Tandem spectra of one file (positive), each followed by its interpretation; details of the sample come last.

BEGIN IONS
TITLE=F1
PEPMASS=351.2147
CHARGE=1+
351.2152 100 precursor
54.0093 94
346.2592 87
293.2118 64 C18H29O3+ loss of H3NaO2
275.2012 59 C18H27O2+ loss of H5NaO3
311.2222 28 C18H31O4+ loss of HNaO
181.1225 21 C11H17O2+
347.2624 17
195.1381 15 C12H19O2+
213.1489 13 C12H21O3+
68.0121 13
294.2148 12
276.2043 12
173.1173 12 C9H17O3+
155.1066 8 C9H15O2+
312.2247 6
211.1329 4 C12H19O3+
349.1978 4
END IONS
Likely formula C18H32O5 ([M+Na]+, ion C18H32NaO5+). Another ion of the same compound would help confirm this. Estimated probability 0.90.

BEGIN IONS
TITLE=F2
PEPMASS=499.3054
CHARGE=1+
499.3068 100 precursor
481.2963 97 C30H41O5+ loss of H2O
463.2862 28 C30H39O4+ loss of 2 H2O
387.2160 15 C23H31O5+
369.2058 9 C23H29O4+
111.0800 8 C7H11O+
145.0996 7
161.0963 7 C11H13O+
159.1169 5 C12H15+
139.0740 5
189.1275 5 C13H17O+
421.2721 5
END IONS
Level 4: C30H43O6+.

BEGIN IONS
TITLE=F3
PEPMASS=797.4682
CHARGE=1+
437.3432 100 C30H45O2+
455.3536 81 C30H47O3+
409.3479 30 C29H45O+
797.4722 18 precursor
203.1799 12 C15H23+
391.3366 12 C29H43+
189.1637 11 C14H21+
617.4073 11 C36H57O8+
207.1748 10 C14H23O+
635.4186 9 C36H59O9+
473.3638 7 C30H49O4+
425.3431 7 C29H45O2+
397.3102 7 C27H41O2+
201.1639 7 C15H21+
149.1323 6 C11H17+
215.1803 6 C16H23+
177.1641 5 C13H21+
325.1135 5 C12H21O10+
END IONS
Likely formula C42H68O14 ([M+H]+, ion C42H69O14+). Class: Prenol lipids. Estimated probability 0.94.

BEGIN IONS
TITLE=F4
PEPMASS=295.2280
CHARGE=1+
54.0095 100
295.2285 57 precursor
195.1390 40 C12H19O2+
213.1496 28 C12H21O3+ loss of C6H10
277.2173 19 C18H29O2+ loss of H2O
68.0124 15
149.1328 9 C11H17+
293.2118 8
275.2014 5
177.1279 5 C12H17O+
196.1418 5
227.1754 4
159.1173 4 C12H15+
278.2201 4
END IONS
Ion formula probably C18H31O3+. Estimated probability 0.88.

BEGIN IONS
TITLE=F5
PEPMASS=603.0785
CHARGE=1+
603.0802 100 precursor
303.0514 47 C15H11O7+
273.0405 39 C14H9O6+
302.0436 25 C15H10O7+•
313.0352 21 C16H9O7+
301.0353 13 C15H9O7+
585.0691 9 C30H17O13+ loss of H2O
245.0456 6 C13H9O5+
217.0503 5 C12H9O4+
153.0178 4 C7H5O4+
285.0406 3 C15H9O6+
274.0476 3
557.0750 2 C29H17O12+ loss of CH2O2
229.0500 2
257.0448 2
405.0620 2
433.0541 1
137.0224 1
END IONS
Composition C30H19O14+; not identified further. Class: Flavonoids. Estimated probability 0.99.

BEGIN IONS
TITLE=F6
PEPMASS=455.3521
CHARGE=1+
409.3464 100 C29H45O+ loss of CH2O2
455.3520 85 precursor
203.1803 32 C15H23+
437.3421 30 C30H45O2+ loss of H2O
END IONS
Composition C30H47O3+; not identified further. Class: Prenol lipids. May be an in-source fragment. Estimated probability 1.00.

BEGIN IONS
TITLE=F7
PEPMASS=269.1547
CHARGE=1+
91.0547 100 C7H7+
105.0340 14 C7H5O+
119.0861 8 C9H11+
133.0648 8 C9H9O+
65.0390 8 C5H5+
END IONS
Composition C18H21O2+; not identified further. Class: Organooxygen compounds. Estimated probability 1.00.

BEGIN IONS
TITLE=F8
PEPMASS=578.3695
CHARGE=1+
501.3237 100 C30H45O6+ loss of C2H7NO2
483.3130 82 C30H43O5+ loss of C2H9NO3
465.3015 22 C30H41O4+
578.3715 21 precursor
447.2910 8 C30H39O3+
389.2348 6
333.2083 5 C20H29O4+
371.2223 5
111.0806 4
139.0756 4 C8H11O2+
171.1171 3
325.2175 3
561.3447 3
137.0963 3 C9H13O+
327.2318 3 C22H31O2+
165.0909 3
161.0959 3
285.1859 2
END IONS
Formula C32H48O8, ion [M+NH4]+. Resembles Cucurbitacin q1 (CC(=O)OC(C)(C)C=CC(=O)C(C)(O)C1C(O)CC2(C)C3CC=C4C(CC(O)C(O)C4(C)C)C3(C)C(=O)CC12C) but not peak for peak; possibly an isomer. Compound class: Lipids and lipid-like molecules > Steroids and steroid derivatives. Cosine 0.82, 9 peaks.

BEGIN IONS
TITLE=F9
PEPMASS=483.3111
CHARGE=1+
483.3112 100 precursor
54.0093 60
465.3000 22 C30H41O4+ loss of H2O
68.0120 9
466.3034 7
158.1539 6
447.2893 6 C30H39O3+ loss of 2 H2O
228.1959 6
269.1539 5 C18H21O2+
291.1958 5 C18H27O3+
275.2008 4 C18H27O2+
351.2145 4
309.1451 4
309.2054 4 C18H29O4+
349.1984 4
293.2110 4 C18H29O3+
248.2545 3
473.3614 3
END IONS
Composition C30H43O5+; not identified further. Another ion of the same compound would help confirm this. Estimated probability 0.95.

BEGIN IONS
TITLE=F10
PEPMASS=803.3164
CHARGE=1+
803.3164 100 precursor
641.2627 99 C35H37N4O8+
456.1570 31 C26H22N3O5+
609.2363 18
476.1828 18 C26H26N3O6+
623.2516 17 C35H35N4O7+
488.1824 15 C27H26N3O6+
438.1444 9 C26H20N3O4+
444.1916 8 C26H26N3O4+
771.2925 7 C40H43N4O12+ loss of CH4O
591.2241 6
458.1726 4 C26H24N3O5+
412.1669 3
595.2534 2
END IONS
Likely formula C41H46N4O13 ([M+H]+, ion C41H47N4O13+). Class: Tetrapyrroles and derivatives. Estimated probability 0.99.

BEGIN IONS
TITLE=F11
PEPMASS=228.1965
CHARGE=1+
95.0854 100 C7H11+
67.0542 76 C5H7+
55.0543 73 C4H7+
81.0698 60 C6H9+
109.1009 47 C8H13+
175.1481 44 C13H19+ loss of 2 H2O + NH3
228.1961 26 precursor
83.0857 25 C6H11+
193.1590 23 C13H21O+ loss of H2O + NH3
END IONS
Composition C13H26NO2+; not identified further. Estimated probability 1.00.

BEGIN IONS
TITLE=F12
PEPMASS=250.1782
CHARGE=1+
54.0094 100
228.1964 40
225.1967 29
250.1781 15 precursor
68.0121 14
158.1541 7 C9H20NO+ loss of C4H5NaO
229.1994 6
211.1696 5 C13H23O2+ loss of H2NNa
226.2000 4
210.0738 4
END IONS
Composition C13H25NNaO2+; not identified further. Another ion of the same compound would help confirm this. Estimated probability 0.98.

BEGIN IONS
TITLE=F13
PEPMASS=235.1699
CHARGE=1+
77.0385 100 C6H5+
93.0706 97 C7H9+
91.0543 78 C7H7+
79.0546 23 C6H7+
67.0543 17 C5H7+
235.1714 17 precursor
51.0228 16 C4H3+
121.1027 12
END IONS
Composition C15H23O2+; not identified further. Estimated probability 0.99.

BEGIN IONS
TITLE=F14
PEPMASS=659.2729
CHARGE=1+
641.2646 100 C35H37N4O8+ loss of H2O
472.1528 69
659.2759 58 precursor
504.1786 26 C27H26N3O7+
454.1427 21
609.2367 18 C34H33N4O7+ loss of CH6O2
623.2533 12 C35H35N4O7+ loss of 2 H2O
460.1879 8 C26H26N3O5+
428.1632 7
400.1665 6 C24H22N3O3+
442.1783 6
426.1457 5 C25H20N3O4+
150.0913 5 C9H12NO+
444.1561 5 C25H22N3O5+
398.1513 4 C24H20N3O3+
591.2271 4 C34H31N4O6+ loss of CH8O3
492.1796 4
522.1890 4
END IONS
Likely formula C35H38N4O9 ([M+H]+, ion C35H39N4O9+). Class: Tetrapyrroles and derivatives. Estimated probability 0.98.

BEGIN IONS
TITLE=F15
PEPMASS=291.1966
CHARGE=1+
273.1868 100 C18H25O2+ loss of H2O
91.0541 97 C7H7+
291.1974 74 precursor
57.0338 68 C3H5O+
117.0699 65 C9H9+
217.1608 61
67.0542 54 C5H7+
79.0542 50 C6H7+
131.0848 49 C10H11+
105.0701 46 C8H9+
147.0804 45 C10H11O+
145.1007 44 C11H13+
119.0854 43 C9H11+
129.0702 41 C10H9+
115.0539 37 C9H7+
55.0547 37 C4H7+
81.0701 35 C6H9+
77.0388 34 C6H5+
END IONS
Composition C18H27O3+; not identified further. May be an in-source fragment. Estimated probability 1.00.

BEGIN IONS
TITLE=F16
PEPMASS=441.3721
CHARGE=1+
441.3740 100 precursor
423.3641 83 C30H47O+ loss of H2O
203.1798 29 C15H23+
133.1004 19
189.1638 18 C14H21+
119.0853 17 C9H11+
207.1743 15 C14H23O+
147.1162 14 C11H15+
215.1788 14 C16H23+
135.1157 13
405.3521 13 C30H45+ loss of 2 H2O
121.1005 12 C9H13+
411.3642 12 C29H47O+ loss of CH2O
201.1638 12 C15H21+
229.1954 12 C17H25+
175.1478 12 C13H19+
109.1010 11 C8H13+
159.1166 11 C12H15+
END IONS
Composition C30H49O2+; not identified further. Class: Prenol lipids. Estimated probability 1.00.

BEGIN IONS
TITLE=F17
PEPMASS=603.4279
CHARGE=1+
423.3635 100 C30H47O+
603.4273 39 precursor
405.3520 22 C30H45+
441.3727 12 C30H49O2+
189.1642 10 C14H21+
203.1795 10 C15H23+
585.4182 9 C36H57O6+ loss of H2O
207.1745 8 C14H23O+
215.1799 7 C16H23+
201.1643 7 C15H21+
217.1951 6 C16H25+
191.1797 5 C14H23+
177.1637 5 C13H21+
133.1007 4 C10H13+
119.0851 4
147.1167 4
393.3517 4
255.2106 4
END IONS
Composition C36H59O7+; not identified further. Class: Prenol lipids. Estimated probability 0.99.

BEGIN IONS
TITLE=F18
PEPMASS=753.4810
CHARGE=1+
423.3643 100 C30H47O+
441.3750 78 C30H49O2+
295.1025 25 C11H19O9+
405.3519 20 C30H45+
203.1797 14 C15H23+
207.1750 12 C14H23O+
189.1637 10 C14H21+
603.4260 8 C36H59O7+
259.0822 8 C11H15O7+
201.1639 8 C15H21+
573.4116 7
215.1790 6 C16H23+
177.1643 6 C13H21+
217.1967 5
753.4757 5 precursor
163.0604 5 C6H11O5+
411.3620 5 C29H47O+
133.0500 5 C5H9O4+
END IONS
Likely formula C41H68O12 ([M+H]+, ion C41H69O12+). Estimated probability 0.98.

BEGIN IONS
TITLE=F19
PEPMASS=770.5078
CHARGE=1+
423.3635 100 C30H47O+
441.3733 64 C30H49O2+
770.5065 35 precursor
203.1798 15 C15H23+
405.3517 14 C30H45+
573.4174 8 C35H57O6+
603.4283 8 C36H59O7+
189.1634 7 C14H21+
215.1799 7 C16H23+
201.1646 6 C15H21+
425.3786 5 C30H49O+
233.1899 5 C16H25O+
177.1637 5 C13H21+
411.3608 4
217.1960 4
191.1800 4
END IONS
Likely formula C41H68O12 ([M+NH4]+, ion C41H72NO12+). Class: Prenol lipids. Estimated probability 0.99.

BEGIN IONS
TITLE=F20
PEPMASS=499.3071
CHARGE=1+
481.2964 100 C30H41O5+ loss of H2O
463.2865 38 C30H39O4+ loss of 2 H2O
499.3077 18 precursor
161.0960 9 C11H13O+
445.2745 7 C30H37O3+ loss of 3 H2O
325.2175 6 C22H29O2+
95.0490 5 C6H7O+
97.0645 5 C6H9O+
189.1280 4 C13H17O+
421.2744 4 C28H37O3+ loss of C2H6O3
67.0544 4
111.0800 4
265.1967 4
133.1007 3
159.1167 3
145.1010 3
147.1176 3
343.2278 3
END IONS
Ion formula probably C30H43O6+. May be an in-source fragment. Estimated probability 0.80.
